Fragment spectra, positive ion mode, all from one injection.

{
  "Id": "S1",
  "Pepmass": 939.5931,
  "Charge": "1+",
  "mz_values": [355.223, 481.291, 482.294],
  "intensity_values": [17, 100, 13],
  "label": ["C21H32NaO3+", "C28H42NaO5+", ""]
}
Ion C56H84NaO10+, likely [2M+Na]+ of C28H42O5; structure open. Likely class: Prenol lipids. This ion alone may not settle the call. Elutes at 477 s.

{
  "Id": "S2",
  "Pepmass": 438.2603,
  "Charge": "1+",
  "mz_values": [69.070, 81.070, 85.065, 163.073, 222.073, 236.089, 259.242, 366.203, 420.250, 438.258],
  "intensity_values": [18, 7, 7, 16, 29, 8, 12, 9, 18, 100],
  "label": ["C5H9+", "C6H9+", "C5H9O+", "C8H12NaO2+", "C9H13NNaO4+", "C10H15NNaO4+", "C19H31+", "C21H29NNaO3+", "C25H35NNaO3+", "precursor"]
}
Ion C25H37NNaO4+, likely [M+Na]+ of C25H37NO4; structure open. Elutes at 483 s.

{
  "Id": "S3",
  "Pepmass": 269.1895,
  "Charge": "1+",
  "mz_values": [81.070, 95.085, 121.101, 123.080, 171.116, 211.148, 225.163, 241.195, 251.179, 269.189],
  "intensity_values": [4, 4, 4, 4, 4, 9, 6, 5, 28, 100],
  "label": ["C6H9+", "C7H11+", "C9H13+", "C8H11O+", "C13H15+", "C16H19+", "C17H21+", "C18H25+", "C19H23+", "precursor"]
}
Composition C19H25O+; not identified further. Likely class: Steroids and steroid derivatives. Elutes at 490 s.

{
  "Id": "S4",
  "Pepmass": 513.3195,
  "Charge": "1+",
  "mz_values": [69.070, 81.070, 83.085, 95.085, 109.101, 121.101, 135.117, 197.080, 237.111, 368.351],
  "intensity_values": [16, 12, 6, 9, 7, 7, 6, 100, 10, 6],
  "label": ["C5H9+", "C6H9+", "C6H11+", "C7H11+", "C8H13+", "C9H13+", "C10H15+", "C10H13O4+", "C13H17O4+", ""]
}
The ion is best explained as C31H45O6+. Elutes at 492 s.

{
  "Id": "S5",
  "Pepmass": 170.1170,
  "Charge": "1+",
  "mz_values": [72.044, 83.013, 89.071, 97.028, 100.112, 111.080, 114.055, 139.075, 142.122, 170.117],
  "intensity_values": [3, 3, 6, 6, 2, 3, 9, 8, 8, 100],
  "label": ["C3H6NO+", "C4H3O2+", "", "C5H5O2+", "C6H14N+", "C7H11O+", "C5H8NO2+", "C8H11O2+", "C8H16NO+", "precursor"]
}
Composition C9H16NO2+; not identified further. Elutes at 500 s.

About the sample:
Species: Alternaria
Mass spectrometer: Q Exactive
Study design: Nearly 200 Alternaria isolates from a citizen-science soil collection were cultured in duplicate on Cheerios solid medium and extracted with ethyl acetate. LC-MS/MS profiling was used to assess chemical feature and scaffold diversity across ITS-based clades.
Material: fungal culture extract
Method: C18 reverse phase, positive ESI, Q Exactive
Time: 3 weeks
Extract: ethyl acetate
Dataset: Chemical and Genetic Fungal Diversity
